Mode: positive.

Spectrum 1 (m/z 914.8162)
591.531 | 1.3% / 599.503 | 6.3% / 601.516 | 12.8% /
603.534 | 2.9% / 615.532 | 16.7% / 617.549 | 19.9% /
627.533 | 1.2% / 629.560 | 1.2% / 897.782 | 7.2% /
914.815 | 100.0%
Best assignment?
The ion is C58H108NO6+. Class: Glycerolipids. (p = 1.00). Eluted at 10.5 min.
Peak assignments: 914.815: precursor | 627.533: C41H71O4+ | 617.549: C40H73O4+ | 615.532: C40H71O4+ | 603.534: C39H71O4+ | 599.503: C39H67O4+

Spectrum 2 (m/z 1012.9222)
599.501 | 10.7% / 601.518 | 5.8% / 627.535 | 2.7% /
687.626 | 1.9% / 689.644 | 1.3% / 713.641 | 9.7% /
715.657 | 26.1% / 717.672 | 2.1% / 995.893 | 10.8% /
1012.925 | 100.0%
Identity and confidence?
The ion is C65H122NO6+. Class: Glycerolipids. (p = 1.00). Eluted at 11.4 min.
Peak assignments: 1012.925: precursor | 715.657: C47H87O4+ | 689.644: C45H85O4+ | 687.626: C45H83O4+ | 627.535: C41H71O4+ | 601.518: C39H69O4+

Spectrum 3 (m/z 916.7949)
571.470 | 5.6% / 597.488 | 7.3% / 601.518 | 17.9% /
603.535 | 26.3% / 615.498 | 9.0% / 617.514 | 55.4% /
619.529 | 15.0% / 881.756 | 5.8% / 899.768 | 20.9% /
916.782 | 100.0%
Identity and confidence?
Likely formula C57H102O7 ([M+NH4]+, ion C57H106NO7+). Class: Glycerolipids. (p = 0.99). Eluted at 9.6 min.
Peak assignments: 899.768: C57H103O7+ (loss of NH3) | 619.529: C39H71O5+ | 617.514: C39H69O5+ | 615.498: C39H67O5+ | 603.535: C39H71O4+ | 601.518: C39H69O4+

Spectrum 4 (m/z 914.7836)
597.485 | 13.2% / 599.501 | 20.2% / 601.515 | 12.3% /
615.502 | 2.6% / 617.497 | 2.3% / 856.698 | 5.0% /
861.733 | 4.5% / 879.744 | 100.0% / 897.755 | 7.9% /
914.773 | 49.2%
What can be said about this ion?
Likely formula C57H100O7 ([M+NH4]+, ion C57H104NO7+). Class: Glycerolipids. (p = 0.96). Eluted at 9.0 min.
Peak assignments: 914.773: precursor | 897.755: C57H101O7+ (loss of NH3) | 879.744: C57H99O6+ (loss of H2O + NH3) | 861.733: C57H97O5+ (loss of 2 H2O + NH3)

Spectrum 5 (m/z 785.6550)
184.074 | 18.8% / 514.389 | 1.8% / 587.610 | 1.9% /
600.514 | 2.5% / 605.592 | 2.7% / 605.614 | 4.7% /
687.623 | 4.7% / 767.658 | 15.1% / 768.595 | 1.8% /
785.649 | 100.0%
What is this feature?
Lipid: SM 40:2;O2 (C45H89N2O6P, [M+H]+). Eluted at 9.0 min.
Peak assignments: 785.649: precursor | 600.514: C35H71NO4P+ (loss of C10H19NO2) | 184.074: C5H15NO4P+

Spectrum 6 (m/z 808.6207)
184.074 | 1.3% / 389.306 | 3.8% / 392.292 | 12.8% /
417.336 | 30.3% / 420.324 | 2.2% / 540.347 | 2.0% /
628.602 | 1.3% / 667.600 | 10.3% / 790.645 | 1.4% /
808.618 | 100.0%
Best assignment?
Likely formula C47H86NO7P ([M+H]+, ion C47H87NO7P+). Class: Glycerophospholipids. (p = 0.99). Eluted at 8.1 min.
Peak assignments: 808.618: precursor | 667.600: C45H79O3+ (loss of C2H8NO4P) | 628.602: C42H78NO2+ (loss of C5H9O5P) | 540.347: C29H51NO6P+ | 420.324: C22H47NO4P+ | 417.336: C27H45O3+ | 392.292: C20H43NO4P+ | 389.306: C25H41O3+ | 184.074: C5H15NO4P+

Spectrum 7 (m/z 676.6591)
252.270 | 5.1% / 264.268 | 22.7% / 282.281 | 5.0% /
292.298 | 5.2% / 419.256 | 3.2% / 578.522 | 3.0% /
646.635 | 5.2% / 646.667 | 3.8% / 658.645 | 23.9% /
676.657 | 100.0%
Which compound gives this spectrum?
Level 3: Cer 18:1;O2/26:1 | C44H85NO3 | [M+H]+. Eluted at 8.6 min.
Peak assignments: 676.657: precursor | 282.281: C18H36NO+ | 264.268: C18H34N+ | 252.270: C17H34N+

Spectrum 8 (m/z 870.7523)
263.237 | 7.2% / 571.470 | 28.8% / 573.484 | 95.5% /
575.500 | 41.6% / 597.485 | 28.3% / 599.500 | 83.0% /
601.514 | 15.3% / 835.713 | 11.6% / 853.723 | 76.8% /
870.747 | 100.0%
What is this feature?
Formula only (level 4): ion C55H100NO6+; adduct uncertain. Eluted at 9.9 min.
Peak assignments: 870.747: precursor | 263.237: C18H31O+

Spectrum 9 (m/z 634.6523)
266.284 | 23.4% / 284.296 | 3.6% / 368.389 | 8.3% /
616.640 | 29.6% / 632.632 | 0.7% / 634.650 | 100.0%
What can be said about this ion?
The ion is C42H84NO2+. (p = 1.00). Eluted at 9.0 min.
Structure candidates for C42H83NO2 [M+H]+, most likely first: N-[(E,2S,3R)-3-hydroxyoctadec-4-en-2-yl]tetracosanamide, CCCCCCCCCCCCCC=CC(O)C(C)NC(=O)CCCCCCCCCCCCCCCCCCCCCCC: 0.30 | not listed: 0.70
Peak assignments: 634.650: precursor | 616.640: C42H82NO+ (loss of H2O) | 368.389: C24H50NO+ | 284.296: C18H38NO+ | 266.284: C18H36N+

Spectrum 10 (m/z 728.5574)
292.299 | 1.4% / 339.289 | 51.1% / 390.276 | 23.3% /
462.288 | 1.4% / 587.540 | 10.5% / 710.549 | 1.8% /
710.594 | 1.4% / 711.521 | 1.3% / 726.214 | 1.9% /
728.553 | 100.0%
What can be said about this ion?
C41H78NO7P, [M+H]+: PE O-36:3 or an isomer (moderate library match). (ether phosphatidylethanolamine). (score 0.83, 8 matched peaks). Eluted at 11.3 min.
Peak assignments: 728.553: precursor | 587.540: C39H71O3+ (loss of C2H8NO4P) | 390.276: C20H41NO4P+ | 339.289: C21H39O3+ | 292.299: C20H38N+

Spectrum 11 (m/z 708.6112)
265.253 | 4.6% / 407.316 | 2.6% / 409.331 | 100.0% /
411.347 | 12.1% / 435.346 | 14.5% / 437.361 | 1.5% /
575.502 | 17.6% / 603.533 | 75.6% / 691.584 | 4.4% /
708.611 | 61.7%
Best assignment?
Likely formula C43H78O6 ([M+NH4]+, ion C43H82NO6+). Class: Glycerolipids. (p = 0.99). Eluted at 8.9 min.
Peak assignments: 708.611: precursor | 603.533: C39H71O4+ (loss of C4H11NO2) | 575.502: C37H67O4+ (loss of C6H15NO2) | 435.346: C27H47O4+ | 411.347: C25H47O4+ | 409.331: C25H45O4+ | 265.253: C18H33O+

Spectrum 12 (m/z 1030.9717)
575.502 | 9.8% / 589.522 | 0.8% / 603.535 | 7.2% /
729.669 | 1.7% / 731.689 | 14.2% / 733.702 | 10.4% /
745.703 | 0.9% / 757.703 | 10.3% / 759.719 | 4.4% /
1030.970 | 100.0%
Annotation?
Tentative composition C66H128NO6+. Eluted at 12.1 min.
Peak assignments: 1030.970: precursor | 731.689: C48H91O4+ | 729.669: C47H87NO4+• | 603.535: C39H71O4+ | 589.522: C38H69O4+ | 575.502: C37H67O4+

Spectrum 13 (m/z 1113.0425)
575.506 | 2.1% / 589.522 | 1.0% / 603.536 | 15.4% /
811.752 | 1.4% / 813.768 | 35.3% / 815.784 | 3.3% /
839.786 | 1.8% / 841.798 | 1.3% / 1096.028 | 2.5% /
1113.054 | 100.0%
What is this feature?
Likely formula C72H134O6 ([M+NH4]+, ion C72H138NO6+). Class: Glycerolipids. (p = 0.99). Eluted at 12.8 min.
Peak assignments: 1113.054: precursor | 1096.028: C72H135O6+ (loss of NH3) | 839.786: C56H103O4+ | 815.784: C54H103O4+ | 813.768: C54H101O4+

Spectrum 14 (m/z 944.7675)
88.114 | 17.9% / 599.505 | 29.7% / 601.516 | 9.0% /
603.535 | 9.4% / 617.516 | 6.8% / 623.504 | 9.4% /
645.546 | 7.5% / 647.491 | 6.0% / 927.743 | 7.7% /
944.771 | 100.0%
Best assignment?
The ion is C61H102NO6+. Class: Glycerolipids. (p = 0.97). Eluted at 10.0 min.
Peak assignments: 944.771: precursor | 927.743: C61H99O6+ (loss of NH3) | 647.491: C42H65NO4+• | 645.546: C41H73O5+ | 623.504: C41H67O4+ | 617.516: C39H69O5+ | 603.535: C39H71O4+ | 599.505: C39H67O4+

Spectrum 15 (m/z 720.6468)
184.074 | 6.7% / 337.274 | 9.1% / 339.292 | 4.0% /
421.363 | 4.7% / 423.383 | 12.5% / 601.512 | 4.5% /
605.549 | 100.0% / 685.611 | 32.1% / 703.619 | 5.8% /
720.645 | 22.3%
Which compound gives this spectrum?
Likely formula C45H82O5 ([M+NH4]+, ion C45H86NO5+). Class: Glycerolipids. (p = 0.93). Eluted at 9.0 min.
Peak assignments: 720.645: precursor | 685.611: C45H81O4+ (loss of H2O + NH3) | 605.549: C39H73O4+ (loss of C6H13NO) | 423.383: C27H51O3+ | 337.274: C21H37O3+

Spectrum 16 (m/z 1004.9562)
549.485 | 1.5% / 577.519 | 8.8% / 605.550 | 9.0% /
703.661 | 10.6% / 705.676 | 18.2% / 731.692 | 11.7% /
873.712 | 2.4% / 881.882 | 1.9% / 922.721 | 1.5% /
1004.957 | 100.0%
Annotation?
Lipid: TG 61:1 (C64H122O6, [M+NH4]+). Eluted at 12.0 min.
Peak assignments: 1004.957: precursor | 731.692: C48H91O4+ | 705.676: C46H89O4+ | 703.661: C46H87O4+ | 605.550: C39H73O4+ | 577.519: C37H69O4+

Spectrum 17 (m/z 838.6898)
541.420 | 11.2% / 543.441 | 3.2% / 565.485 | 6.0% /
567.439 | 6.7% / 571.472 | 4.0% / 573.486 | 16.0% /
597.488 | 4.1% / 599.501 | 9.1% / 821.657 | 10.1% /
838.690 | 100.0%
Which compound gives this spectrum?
The ion is C53H92NO6+. Class: Glycerolipids. (p = 0.96). Eluted at 9.3 min.
Peak assignments: 838.690: precursor | 599.501: C39H67O4+ | 597.488: C39H65O4+ | 573.486: C37H65O4+ | 571.472: C37H63O4+ | 567.439: C37H59O4+ | 565.485: C35H65O5+ | 543.441: C35H59O4+

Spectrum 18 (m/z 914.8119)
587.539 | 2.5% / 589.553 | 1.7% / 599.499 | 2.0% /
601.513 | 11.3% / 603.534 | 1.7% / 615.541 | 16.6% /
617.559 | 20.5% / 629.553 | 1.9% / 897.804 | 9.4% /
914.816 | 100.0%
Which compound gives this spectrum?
The ion is C58H108NO6+. Class: Glycerolipids. (p = 1.00). Eluted at 10.9 min.
Peak assignments: 914.816: precursor | 629.553: C41H73O4+ | 603.534: C39H71O4+ | 587.539: C39H71O3+

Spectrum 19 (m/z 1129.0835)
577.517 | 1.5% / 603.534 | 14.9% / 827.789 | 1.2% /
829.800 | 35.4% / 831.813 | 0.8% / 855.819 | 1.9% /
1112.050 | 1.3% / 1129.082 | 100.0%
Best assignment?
Tentative composition C73H142NO6+. Eluted at 13.6 min.
Peak assignments: 1129.082: precursor | 855.819: C57H107O4+ | 829.800: C55H105O4+

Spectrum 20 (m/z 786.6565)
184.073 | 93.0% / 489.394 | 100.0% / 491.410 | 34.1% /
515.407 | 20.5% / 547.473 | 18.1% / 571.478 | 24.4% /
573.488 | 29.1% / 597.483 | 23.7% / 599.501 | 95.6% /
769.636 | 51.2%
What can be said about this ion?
Level 3: TG 46:5 | C49H84O6 | [M+NH4]+. Eluted at 9.1 min.
Peak assignments: 769.636: C49H85O6+ (loss of NH3) | 573.488: C37H65O4+ | 547.473: C35H63O4+ | 491.410: C31H55O4+ | 489.394: C31H53O4+

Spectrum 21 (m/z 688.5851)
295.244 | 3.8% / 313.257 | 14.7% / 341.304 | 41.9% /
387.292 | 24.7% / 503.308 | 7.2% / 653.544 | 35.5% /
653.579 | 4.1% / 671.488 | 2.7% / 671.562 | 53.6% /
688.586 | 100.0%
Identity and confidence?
Likely formula C43H74O5 ([M+NH4]+, ion C43H78NO5+). Class: Glycerolipids. (p = 0.98). Eluted at 8.1 min.
Peak assignments: 688.586: precursor | 671.562: C43H75O5+ (loss of NH3) | 387.292: C25H39O3+ | 341.304: C21H41O3+ | 295.244: C22H31+

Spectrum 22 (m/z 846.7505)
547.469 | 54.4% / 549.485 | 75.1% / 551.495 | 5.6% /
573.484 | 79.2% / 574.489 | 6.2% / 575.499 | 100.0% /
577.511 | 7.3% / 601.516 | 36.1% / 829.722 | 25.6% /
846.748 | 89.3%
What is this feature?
Formula only (level 4): ion C53H100NO6+; adduct uncertain. Eluted at 10.0 min.

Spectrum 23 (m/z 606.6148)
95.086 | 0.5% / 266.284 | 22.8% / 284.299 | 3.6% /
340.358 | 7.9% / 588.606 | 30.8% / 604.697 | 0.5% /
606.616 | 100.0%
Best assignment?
The ion is C40H80NO2+. Class: Sphingolipids. (p = 1.00). Eluted at 8.6 min.
Peak assignments: 606.616: precursor | 588.606: C40H78NO+ (loss of H2O) | 340.358: C22H46NO+ | 266.284: C18H36N+

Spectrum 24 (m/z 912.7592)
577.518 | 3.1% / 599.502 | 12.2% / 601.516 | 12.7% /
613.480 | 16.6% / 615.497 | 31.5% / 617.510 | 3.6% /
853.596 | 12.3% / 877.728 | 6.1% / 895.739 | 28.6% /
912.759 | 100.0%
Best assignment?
[M+NH4]+ of C57H98O7. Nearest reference: TG 54:6;O; the fit is partial. (triacylglycerol). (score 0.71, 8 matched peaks). Eluted at 9.2 min.
Peak assignments: 912.759: precursor | 895.739: C57H99O7+ (loss of NH3) | 615.497: C39H67O5+ | 613.480: C39H65O5+

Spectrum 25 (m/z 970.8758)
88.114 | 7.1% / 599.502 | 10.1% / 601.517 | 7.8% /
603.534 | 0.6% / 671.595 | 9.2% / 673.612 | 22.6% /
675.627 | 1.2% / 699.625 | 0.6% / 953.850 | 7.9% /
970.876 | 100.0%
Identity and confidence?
The ion is C62H116NO6+. Class: Glycerolipids. (p = 0.99). Eluted at 11.0 min.
Peak assignments: 970.876: precursor | 953.850: C62H113O6+ (loss of NH3) | 675.627: C44H83O4+ | 673.612: C44H81O4+ | 671.595: C44H79O4+ | 601.517: C39H69O4+ | 599.502: C39H67O4+

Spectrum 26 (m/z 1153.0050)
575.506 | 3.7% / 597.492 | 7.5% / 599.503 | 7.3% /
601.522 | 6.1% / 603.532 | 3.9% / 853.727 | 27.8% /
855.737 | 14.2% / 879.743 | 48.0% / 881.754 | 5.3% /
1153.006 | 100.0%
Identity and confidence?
The ion is C73H134NO8+. Class: Glycerolipids. (p = 0.98). Eluted at 11.0 min.
Peak assignments: 1153.006: precursor | 881.754: C56H99NO6+• | 879.743: C57H99O6+ | 855.737: C54H97NO6+• | 853.727: C55H97O6+

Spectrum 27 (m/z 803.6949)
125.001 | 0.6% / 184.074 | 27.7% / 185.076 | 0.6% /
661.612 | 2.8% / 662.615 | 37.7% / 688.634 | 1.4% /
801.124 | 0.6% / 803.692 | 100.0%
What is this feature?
SM 41:0;O2, C46H95N2O6P, [M+H]+; sphingomyelin by its class-specific fragments. Eluted at 8.3 min.
Peak assignments: 184.074: C5H15NO4P+

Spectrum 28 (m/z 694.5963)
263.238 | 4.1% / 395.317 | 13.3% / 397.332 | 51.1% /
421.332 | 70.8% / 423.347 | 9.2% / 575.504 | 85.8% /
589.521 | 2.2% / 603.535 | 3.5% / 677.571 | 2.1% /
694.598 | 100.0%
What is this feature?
Likely formula C42H76O6 ([M+NH4]+, ion C42H80NO6+). Class: Glycerolipids. (p = 0.97). Eluted at 8.7 min.
Peak assignments: 694.598: precursor | 603.535: C39H71O4+ (loss of C3H9NO2) | 575.504: C37H67O4+ (loss of C5H13NO2) | 423.347: C26H47O4+ | 421.332: C26H45O4+ | 397.332: C24H45O4+ | 395.317: C24H43O4+ | 263.238: C18H31O+

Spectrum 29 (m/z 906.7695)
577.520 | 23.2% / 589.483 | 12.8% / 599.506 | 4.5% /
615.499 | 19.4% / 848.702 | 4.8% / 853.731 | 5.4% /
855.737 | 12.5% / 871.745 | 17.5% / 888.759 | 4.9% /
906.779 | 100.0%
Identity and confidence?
The ion is C55H104NO8+. Class: Glycerolipids. (p = 1.00). Eluted at 9.2 min.
Peak assignments: 906.779: precursor | 871.745: C55H99O7+ (loss of H2O + NH3) | 855.737: C54H97NO6+• | 853.731: C55H97O6+ (loss of 2 H2O + NH3) | 848.702: C51H94NO8+ (loss of C4H10) | 589.483: C37H65O5+ | 577.520: C37H69O4+

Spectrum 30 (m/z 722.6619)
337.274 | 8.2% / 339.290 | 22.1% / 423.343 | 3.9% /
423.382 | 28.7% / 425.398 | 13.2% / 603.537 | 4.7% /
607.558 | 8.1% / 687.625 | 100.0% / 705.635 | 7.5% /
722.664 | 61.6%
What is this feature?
Fragments are those of a diacylglycerol. Mass fits DG 42:2, C45H84O5, as [M+NH4]+. Eluted at 9.3 min.
Peak assignments: 722.664: precursor | 425.398: C27H53O3+ | 339.290: C21H39O3+ | 337.274: C21H37O3+

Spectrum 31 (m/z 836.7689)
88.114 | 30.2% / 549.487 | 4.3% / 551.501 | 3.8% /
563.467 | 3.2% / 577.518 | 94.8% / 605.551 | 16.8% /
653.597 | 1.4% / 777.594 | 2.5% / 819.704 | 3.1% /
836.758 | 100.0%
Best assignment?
The ion is C52H102NO6+. Class: Glycerolipids. (p = 0.99). Eluted at 9.8 min.
Peak assignments: 605.551: C39H73O4+ | 577.518: C37H69O4+ | 549.487: C35H65O4+

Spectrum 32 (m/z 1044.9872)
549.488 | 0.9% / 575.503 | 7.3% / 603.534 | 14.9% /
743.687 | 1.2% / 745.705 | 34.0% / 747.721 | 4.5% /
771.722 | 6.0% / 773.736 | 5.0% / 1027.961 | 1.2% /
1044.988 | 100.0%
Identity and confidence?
Tentative composition C67H130NO6+. Eluted at 12.2 min.
Peak assignments: 1044.988: precursor | 773.736: C51H97O4+ | 771.722: C51H95O4+ | 747.721: C49H95O4+ | 745.705: C49H93O4+ | 603.534: C39H71O4+ | 575.503: C37H67O4+

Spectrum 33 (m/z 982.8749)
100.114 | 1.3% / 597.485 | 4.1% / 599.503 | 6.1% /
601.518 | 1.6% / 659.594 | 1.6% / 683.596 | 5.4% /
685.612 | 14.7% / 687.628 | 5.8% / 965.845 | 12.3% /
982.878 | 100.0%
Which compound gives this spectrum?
The ion is C63H116NO6+. Class: Glycerolipids. (p = 0.99). Eluted at 10.9 min.
Peak assignments: 982.878: precursor | 687.628: C45H83O4+ | 685.612: C45H81O4+ | 683.596: C45H79O4+ | 601.518: C39H69O4+ | 599.503: C39H67O4+ | 597.485: C39H65O4+

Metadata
Species: Mus musculus
This injection: material: sciatic nerve; genotype: db/db; enos background: +/+; health: diabetic
Dataset: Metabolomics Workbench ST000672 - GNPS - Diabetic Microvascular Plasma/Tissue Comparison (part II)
